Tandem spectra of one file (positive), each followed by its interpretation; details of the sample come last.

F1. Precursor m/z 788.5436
- 65.0143 / 0.031
- 65.9766 / 0.034
- 68.0226 / 0.034
- 70.8786 / 0.032
- 170.0576 / 0.258 (C4H13NO4P+)
- 184.0732 / 0.361
- 189.0212 / 0.034
- 365.1258 / 0.040
- 575.5027 / 1.000 (C37H67O4+)
- 603.5341 / 0.526 (C39H71O4+)
- 712.8805 / 0.144
Lipid: PS 36:2 (C42H78NO10P, [M+H]+). Elutes at 803 s.

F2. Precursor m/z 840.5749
- 64.9467 / 0.043
- 184.0731 / 0.060
- 341.3047 / 0.051 (C21H41O3+)
- 375.8725 / 0.051
- 547.1008 / 0.048
- 651.5341 / 1.000
- 655.5458 / 0.170
- 668.3881 / 0.049
- 712.7651 / 0.150
- 739.4709 / 0.049
- 742.4477 / 0.192
Lipid: PG 40:6 (C46H79O10P, [M+NH4]+). Elutes at 770 s.

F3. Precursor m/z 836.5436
- 116.0708 / 0.130 (C5H10NO2+)
- 184.0734 / 0.232
- 207.9982 / 0.086
- 341.3049 / 0.038
- 577.5184 / 0.027
- 578.5225 / 0.132
- 651.5339 / 1.000
- 711.9101 / 0.032
- 738.5029 / 0.053
Lipid: PS 40:6 (C46H78NO10P, [M+H]+). Elutes at 804 s.

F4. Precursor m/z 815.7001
- 116.0707 / 0.145 (C5H10NO2+)
- 117.0741 / 0.063
- 142.0924 / 0.037
- 184.0735 / 0.537 (C5H15NO4P+)
- 211.9052 / 1.000
- 211.9234 / 0.139
- 211.9323 / 0.084
- 211.9482 / 0.060
- 211.9564 / 0.049
- 236.0286 / 0.044
- 342.3083 / 0.140
- 343.3110 / 0.053
- 576.5056 / 0.226
- 630.5433 / 0.081
[M+H]+ of SM 42:1;O2, C47H95N2O6P (rule-based lipid annotation). Elutes at 799 s.

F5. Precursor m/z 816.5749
- 116.0708 / 0.281 (C5H10NO2+)
- 134.8653 / 0.037
- 147.0582 / 0.031
- 184.0733 / 1.000 (C5H15NO4P+)
- 184.8265 / 0.031
- 259.0785 / 0.032
- 291.7108 / 0.033
- 341.3052 / 0.072 (C21H41O3+)
- 393.4065 / 0.035
- 603.5339 / 0.349 (C39H71O4+)
- 627.5334 / 0.431 (C41H71O4+)
- 712.0527 / 0.140
- 718.4455 / 0.047
- 816.5838 / 0.112 (precursor)
The ion is C44H83NO10P+. Class: Glycerophospholipids. (p = 0.91). Elutes at 814 s.

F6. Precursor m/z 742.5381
- 72.0814 / 0.059 (C4H10N+)
- 140.1630 / 0.043
- 163.8226 / 0.044
- 170.0575 / 0.305 (C4H13NO4P+)
- 184.0734 / 0.559 (C5H15NO4P+)
- 262.8877 / 0.046
- 347.4029 / 0.047
- 348.6711 / 0.047
- 559.8389 / 0.050
- 573.4872 / 1.000 (C37H65O4+)
- 712.8878 / 0.154
The ion is C41H77NO8P+. Class: Glycerophospholipids. (p = 0.99). Elutes at 772 s.

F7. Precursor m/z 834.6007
- 120.9662 / 0.023
- 184.0733 / 0.541 (C5H15NO4P+)
- 207.9982 / 1.000
- 627.5345 / 0.125 (C41H71O4+)
- 649.5165 / 0.265 (C36H74O7P+)
- 736.4753 / 0.079
- 747.4938 / 0.076
- 834.6046 / 0.028 (precursor)
[M+H]+ of PC 40:6, C48H84NO8P (rule-based lipid annotation). Only the total of carbons and double bonds is known. Elutes at 787 s.

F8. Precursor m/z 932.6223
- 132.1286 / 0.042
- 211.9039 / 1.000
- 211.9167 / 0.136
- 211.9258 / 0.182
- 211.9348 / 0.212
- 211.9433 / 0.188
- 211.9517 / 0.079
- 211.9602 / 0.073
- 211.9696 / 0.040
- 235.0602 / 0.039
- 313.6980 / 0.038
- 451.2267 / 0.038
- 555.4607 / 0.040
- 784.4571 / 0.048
Not annotated. Elutes at 824 s.

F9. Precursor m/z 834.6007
- 116.0709 / 0.105 (C5H10NO2+)
- 184.0733 / 0.547 (C5H15NO4P+)
- 207.9981 / 1.000
- 341.3039 / 0.025
- 577.5170 / 0.085
- 604.5389 / 0.043
- 627.5345 / 0.103 (C41H71O4+)
- 649.5163 / 0.280 (C36H74O7P+)
- 712.7244 / 0.021
- 747.4901 / 0.049
- 834.6019 / 0.047 (precursor)
Lipid: PC 40:6 (C48H84NO8P, [M+H]+). Sum composition; the individual chains are not resolved. Elutes at 800 s.

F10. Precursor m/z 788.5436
- 60.0189 / 0.023
- 73.8918 / 0.025
- 80.8930 / 0.024
- 86.0441 / 0.022
- 184.0734 / 0.173
- 207.9978 / 0.030
- 346.7975 / 0.025
- 455.9441 / 0.024
- 549.4866 / 0.097
- 563.8026 / 0.025
- 575.5032 / 0.096 (C37H67O4+)
- 576.0887 / 0.025
- 603.5340 / 1.000 (C39H71O4+)
- 712.9266 / 0.102
phosphatidylserine; PS 36:2; C42H78NO10P; [M+H]+. Elutes at 785 s.

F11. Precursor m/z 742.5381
- 211.8966 / 0.060
- 211.9107 / 0.212
- 211.9217 / 0.048
- 211.9314 / 0.034
- 211.9402 / 0.045
- 211.9486 / 0.043
- 528.7771 / 0.063
- 546.7872 / 0.127
- 601.5184 / 1.000 (C39H69O4+)
Fragments are those of a phosphatidylethanolamine. Mass fits PE 36:3, C41H76NO8P, as [M+H]+. Elutes at 815 s.

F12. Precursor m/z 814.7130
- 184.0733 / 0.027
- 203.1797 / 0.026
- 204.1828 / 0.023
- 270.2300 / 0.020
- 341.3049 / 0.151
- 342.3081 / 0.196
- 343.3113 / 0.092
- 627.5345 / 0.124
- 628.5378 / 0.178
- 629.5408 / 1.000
Unknown. Elutes at 776 s.

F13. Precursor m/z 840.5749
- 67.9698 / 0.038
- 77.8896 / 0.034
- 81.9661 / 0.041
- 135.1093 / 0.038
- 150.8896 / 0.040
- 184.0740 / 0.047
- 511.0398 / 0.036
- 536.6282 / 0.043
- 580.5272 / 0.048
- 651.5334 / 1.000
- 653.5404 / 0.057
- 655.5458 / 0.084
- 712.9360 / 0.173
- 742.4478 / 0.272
Lipid: PG 40:6 (C46H79O10P, [M+NH4]+). Only the total of carbons and double bonds is known. Elutes at 769 s.

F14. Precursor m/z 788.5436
- 72.0813 / 0.036
- 116.0707 / 0.027
- 170.0578 / 0.331 (C4H13NO4P+)
- 184.0734 / 0.129
- 318.2917 / 0.023
- 339.2899 / 0.024
- 549.4877 / 0.289 (C35H65O4+)
- 562.7588 / 0.025
- 575.5027 / 1.000 (C37H67O4+)
- 591.0796 / 0.025
- 595.2650 / 0.026
- 603.5345 / 0.788 (C39H71O4+)
- 712.9655 / 0.033
- 713.0302 / 0.070
[M+H]+ of PS 36:2, C42H78NO10P (rule-based lipid annotation). Only the total of carbons and double bonds is known. Elutes at 790 s.

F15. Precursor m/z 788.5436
- 72.0813 / 0.043 (C4H10N+)
- 170.0575 / 0.240 (C4H13NO4P+)
- 184.0735 / 0.066 (C5H15NO4P+)
- 549.4874 / 0.033
- 575.5029 / 1.000 (C37H67O4+)
- 603.5340 / 0.281 (C39H71O4+)
- 713.1580 / 0.037
[M+H]+ of PS 36:2, C42H78NO10P. (p = 0.94). Elutes at 794 s.

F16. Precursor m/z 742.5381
- 72.0811 / 0.051 (C4H10N+)
- 528.7775 / 0.119
- 546.7872 / 0.118
- 601.5185 / 1.000 (C39H69O4+)
- 712.7926 / 0.031
Level 3: PE 36:3 | C41H76NO8P | [M+H]+. Only the total of carbons and double bonds is known. Elutes at 810 s.

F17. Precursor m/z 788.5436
- 116.0708 / 0.101 (C5H10NO2+)
- 184.0732 / 0.120
- 207.9988 / 0.024
- 265.2531 / 0.025
- 575.5031 / 0.341 (C37H67O4+)
- 603.5342 / 1.000 (C39H71O4+)
- 712.8998 / 0.056
Level 3: PS 36:2 | C42H78NO10P | [M+H]+. Only the total of carbons and double bonds is known. Elutes at 773 s.

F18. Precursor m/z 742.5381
- 135.8444 / 0.020
- 334.8110 / 0.021
- 528.7772 / 0.156
- 546.7875 / 0.244
- 601.5184 / 1.000 (C39H69O4+)
- 712.8657 / 0.075
[M+H]+ of PE 36:3, C41H76NO8P (rule-based lipid annotation). Elutes at 819 s.

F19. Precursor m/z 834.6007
- 107.1121 / 0.031
- 116.0705 / 0.040
- 184.0732 / 0.783 (C5H15NO4P+)
- 207.9981 / 1.000
- 341.3051 / 0.030
- 363.1073 / 0.030
- 540.7754 / 0.040
- 604.5364 / 0.046
- 627.5334 / 0.156 (C41H71O4+)
- 649.5160 / 0.326 (C36H74O7P+)
- 712.6851 / 0.052
- 747.4926 / 0.102
- 772.4238 / 0.031
- 834.5980 / 0.045 (precursor)
phosphatidylcholine; PC 40:6; C48H84NO8P; [M+H]+. Only the total of carbons and double bonds is known. Elutes at 821 s.

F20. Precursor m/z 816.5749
- 72.0814 / 0.036
- 184.0734 / 0.140
- 203.1797 / 0.021
- 269.2267 / 0.022
- 341.3049 / 0.278 (C21H41O3+)
- 575.5041 / 0.030
- 627.5344 / 1.000 (C41H71O4+)
- 631.5457 / 0.030
- 712.7986 / 0.082
Fragments are those of a phosphatidylglycerol (or its isomer BMP). Mass fits PG 38:4, C44H79O10P, as [M+NH4]+. Elutes at 792 s.

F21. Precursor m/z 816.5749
- 92.9593 / 0.028
- 116.0708 / 0.723 (C5H10NO2+)
- 122.8654 / 0.026
- 184.0733 / 0.641 (C5H15NO4P+)
- 242.1673 / 0.026
- 279.1333 / 0.027
- 341.3044 / 0.120 (C21H41O3+)
- 362.2748 / 0.035
- 424.0611 / 0.029
- 603.5344 / 1.000 (C39H71O4+)
- 627.5338 / 0.556 (C41H71O4+)
- 712.8231 / 0.112
- 764.1093 / 0.028
- 789.9726 / 0.029
The ion is C44H83NO10P+. Class: Glycerophospholipids. (p = 0.91). Elutes at 809 s.

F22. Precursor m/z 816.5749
- 116.0707 / 0.212 (C5H10NO2+)
- 184.0733 / 0.510 (C5H15NO4P+)
- 203.1795 / 0.056 (C15H23+)
- 236.2903 / 0.031
- 262.7686 / 0.030
- 341.3047 / 0.269 (C21H41O3+)
- 372.0223 / 0.031
- 575.5040 / 0.310 (C37H67O4+)
- 603.5361 / 0.221 (C39H71O4+)
- 627.5338 / 1.000 (C41H71O4+)
- 631.5445 / 0.053 (C37H76O5P+)
- 640.3929 / 0.035
- 712.8129 / 0.061
- 712.8807 / 0.059
The ion is C44H83NO10P+. Class: Glycerophospholipids. (p = 0.96). Elutes at 800 s.

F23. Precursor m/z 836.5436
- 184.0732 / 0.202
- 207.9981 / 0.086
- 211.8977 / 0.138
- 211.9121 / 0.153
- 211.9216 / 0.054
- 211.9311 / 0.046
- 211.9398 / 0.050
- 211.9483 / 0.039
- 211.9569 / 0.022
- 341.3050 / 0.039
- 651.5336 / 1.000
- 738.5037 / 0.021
PS 40:6, C46H78NO10P, [M+H]+; phosphatidylserine by its class-specific fragments. Elutes at 813 s.

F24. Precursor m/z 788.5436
- 116.0709 / 0.243 (C5H10NO2+)
- 184.0731 / 0.322
- 207.9983 / 0.081
- 210.0023 / 0.148
- 319.3236 / 0.041
- 411.3604 / 0.041
- 468.0544 / 0.040
- 530.0277 / 0.043
- 537.6810 / 0.044
- 575.5033 / 1.000 (C37H67O4+)
- 603.5339 / 0.777 (C39H71O4+)
- 713.1958 / 0.138
- 713.2552 / 0.045
- 786.8953 / 0.041
Lipid: PS 36:2 (C42H78NO10P, [M+H]+). Elutes at 769 s.

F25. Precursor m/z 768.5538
- 72.0813 / 0.522 (C4H10N+)
- 73.0847 / 0.067
- 170.0576 / 0.311 (C4H13NO4P+)
- 184.0733 / 0.066 (C5H15NO4P+)
- 192.0034 / 0.080
- 203.1798 / 0.030
- 239.2371 / 0.023
- 313.2734 / 0.267 (C19H37O3+)
- 599.5030 / 1.000 (C39H67O4+)
The ion is C43H79NO8P+. Class: Glycerophospholipids. (p = 0.99). Elutes at 789 s.

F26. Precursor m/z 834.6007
- 120.9662 / 0.034
- 184.0733 / 0.603 (C5H15NO4P+)
- 207.9981 / 1.000
- 627.5336 / 0.129 (C41H71O4+)
- 649.5162 / 0.268 (C36H74O7P+)
- 736.4762 / 0.139
- 747.4933 / 0.071
- 834.6019 / 0.035 (precursor)
Level 3: PC 40:6 | C48H84NO8P | [M+H]+. Only the total of carbons and double bonds is known. Elutes at 792 s.

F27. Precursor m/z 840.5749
- 59.9855 / 0.058
- 117.8602 / 0.058
- 184.0733 / 0.253 (C5H15NO4P+)
- 202.0855 / 0.063 (C12H12NO2+)
- 244.9770 / 0.065
- 256.9610 / 0.067
- 341.3040 / 0.068
- 580.5298 / 0.081 (C36H70NO4+)
- 651.5338 / 1.000
- 653.5433 / 0.096
- 712.5870 / 0.120 (C45H78NO5+)
- 742.4487 / 0.100
- 828.4729 / 0.073
The ion is C46H83NO10P+. Class: Glycerophospholipids. (p = 0.95). Elutes at 774 s.

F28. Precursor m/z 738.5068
- 120.9662 / 0.086
- 145.9977 / 0.022
- 164.0082 / 1.000 (C2H8NNaO4P+)
- 211.9039 / 0.106
- 441.2369 / 0.020
- 566.5220 / 0.058
- 575.5029 / 0.156
- 597.4847 / 0.537 (C37H66NaO4+)
- 615.4944 / 0.033
- 695.4615 / 0.452 (C37H69NaO8P+ (loss of C2H5N))
- 738.5037 / 0.677 (precursor)
Ion C39H74NNaO8P+, likely [M+Na]+ of C39H74NO8P; structure open. Class: Glycerophospholipids. (p = 0.93). Elutes at 791 s.

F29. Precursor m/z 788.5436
- 73.9111 / 0.067
- 119.9365 / 0.058
- 170.0574 / 0.065 (C4H13NO4P+)
- 184.0729 / 0.470
- 186.0768 / 0.061
- 309.0778 / 0.064
- 449.0990 / 0.070
- 575.5014 / 0.700
- 603.5335 / 1.000 (C39H71O4+)
- 633.6101 / 0.057
- 713.0158 / 0.137
- 759.0014 / 0.064
- 786.9268 / 0.060
PS 36:2, C42H78NO10P, [M+H]+; phosphatidylserine by its class-specific fragments. Elutes at 807 s.

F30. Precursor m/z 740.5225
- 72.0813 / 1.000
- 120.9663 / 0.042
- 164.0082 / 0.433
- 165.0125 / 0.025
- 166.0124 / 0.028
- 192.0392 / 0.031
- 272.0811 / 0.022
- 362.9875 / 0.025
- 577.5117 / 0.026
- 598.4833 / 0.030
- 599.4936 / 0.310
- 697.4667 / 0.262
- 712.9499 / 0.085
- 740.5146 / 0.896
Unassigned. Elutes at 807 s.

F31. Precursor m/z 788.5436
- 72.0814 / 0.021
- 170.0576 / 0.278 (C4H13NO4P+)
- 184.0735 / 0.109 (C5H15NO4P+)
- 575.5029 / 1.000 (C37H67O4+)
- 603.5355 / 0.278 (C39H71O4+)
- 713.2493 / 0.026
[M+H]+ of PS 36:2, C42H78NO10P. (p = 0.94). Elutes at 798 s.

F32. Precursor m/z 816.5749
- 65.0941 / 0.024
- 72.0813 / 0.033
- 111.9964 / 0.026
- 114.8551 / 0.026
- 159.1332 / 0.026
- 184.0730 / 0.226
- 242.0787 / 0.031
- 341.3043 / 0.217 (C21H41O3+)
- 575.5033 / 0.467 (C37H67O4+)
- 577.5043 / 0.025
- 580.8872 / 0.024
- 627.5345 / 1.000 (C41H71O4+)
- 712.9407 / 0.079
- 713.0126 / 0.047
Fragments are those of a phosphatidylglycerol (or its isomer BMP). Mass fits PG 38:4, C44H79O10P, as [M+NH4]+. Only the total of carbons and double bonds is known. Elutes at 796 s.

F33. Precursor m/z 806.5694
- 98.0604 / 0.373 (C5H8NO+)
- 167.1679 / 0.064
- 184.0732 / 0.608 (C5H15NO4P+)
- 187.1400 / 0.057
- 210.9216 / 0.056
- 361.2743 / 0.095 (C23H37O3+)
- 576.5056 / 0.078
- 623.4973 / 0.433
- 712.9894 / 0.195
- 719.4599 / 1.000
- 747.4891 / 0.409
- 806.5632 / 0.378 (precursor)
Fragments are those of a phosphatidylcholine. Mass fits PC 38:6, C46H80NO8P, as [M+H]+. Sum composition; the individual chains are not resolved. Elutes at 798 s.

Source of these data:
Species: Saccharomyces cerevisiae
MS platform: Q Exactive
This injection: method: LC-MS PRM, Q Exactive HF, C18 reverse phase; material: yeast lipid extract spiked with target lipid standards
Title: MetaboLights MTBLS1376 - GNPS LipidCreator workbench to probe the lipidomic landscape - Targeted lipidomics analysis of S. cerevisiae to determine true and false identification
